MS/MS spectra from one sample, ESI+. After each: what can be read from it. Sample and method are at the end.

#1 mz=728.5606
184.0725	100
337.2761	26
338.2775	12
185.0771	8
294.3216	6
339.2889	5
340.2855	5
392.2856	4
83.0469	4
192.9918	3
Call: Ion formula C41H79NO7P+; adduct and structure open. Class: Glycerophospholipids. Elutes at 8.7 min.
Peaks: 184.0725 C5H15NO4P+; 337.2761 C24H35N+•; 339.2889 C21H39O3+; 340.2855 C20H38NO3+

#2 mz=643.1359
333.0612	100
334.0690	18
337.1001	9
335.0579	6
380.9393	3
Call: Ion formula C24H28N8NaO8S2+; adduct and structure open. Elutes at 3.9 min.

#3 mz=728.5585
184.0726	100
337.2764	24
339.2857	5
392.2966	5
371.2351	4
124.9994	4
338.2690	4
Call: Ion formula C41H79NO7P+; adduct and structure open. Elutes at 9.2 min.
Peaks: 184.0726 C5H15NO4P+; 337.2764 C24H35N+•; 392.2966 C27H38NO+

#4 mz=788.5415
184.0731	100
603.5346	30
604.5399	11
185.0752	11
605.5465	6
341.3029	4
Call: Ion C42H79NO10P+, likely [M+H]+ of C42H78NO10P; structure open. Class: Glycerophospholipids. Elutes at 7.9 min.
Peaks: 184.0731 C5H15NO4P+; 603.5346 C39H71O4+ loss of C3H8NO6P

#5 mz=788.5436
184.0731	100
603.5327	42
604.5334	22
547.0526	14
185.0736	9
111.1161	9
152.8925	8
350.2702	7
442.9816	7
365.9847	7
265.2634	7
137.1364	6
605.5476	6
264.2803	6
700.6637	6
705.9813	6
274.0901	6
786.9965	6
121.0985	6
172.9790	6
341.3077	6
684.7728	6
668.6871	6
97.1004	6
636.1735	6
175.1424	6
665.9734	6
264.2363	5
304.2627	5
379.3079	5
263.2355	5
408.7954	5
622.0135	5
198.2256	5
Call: Lipid: PS 36:2 (C42H78NO10P, [M+H]+). Only the total of carbons and double bonds is known. Elutes at 7.2 min.
Peaks: 97.1004 C7H13+; 111.1161 C8H15+; 304.2627 C20H34NO+; 350.2702 C21H36NO3+; 603.5327 C39H71O4+ loss of C3H8NO6P; 605.5476 C39H73O4+ loss of C3H6NO6P

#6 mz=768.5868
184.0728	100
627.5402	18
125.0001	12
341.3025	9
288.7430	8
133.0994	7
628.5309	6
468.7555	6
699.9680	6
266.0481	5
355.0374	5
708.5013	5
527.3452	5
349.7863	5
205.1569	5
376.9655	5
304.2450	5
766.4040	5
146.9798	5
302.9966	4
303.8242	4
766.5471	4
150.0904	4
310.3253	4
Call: [M+H]+ of PC O-36:4, C44H82NO7P. Elutes at 9.0 min.
Peaks: 125.0001 C2H6O4P+; 150.0904 C9H12NO+; 184.0728 C5H15NO4P+; 628.5309 C40H70NO4+ loss of C4H13O3P

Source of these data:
Acquired on: maXis
Run type: blank
Method: positive ESI, C18 RP-UPLC, maXis Impact, methanol blank
MassIVE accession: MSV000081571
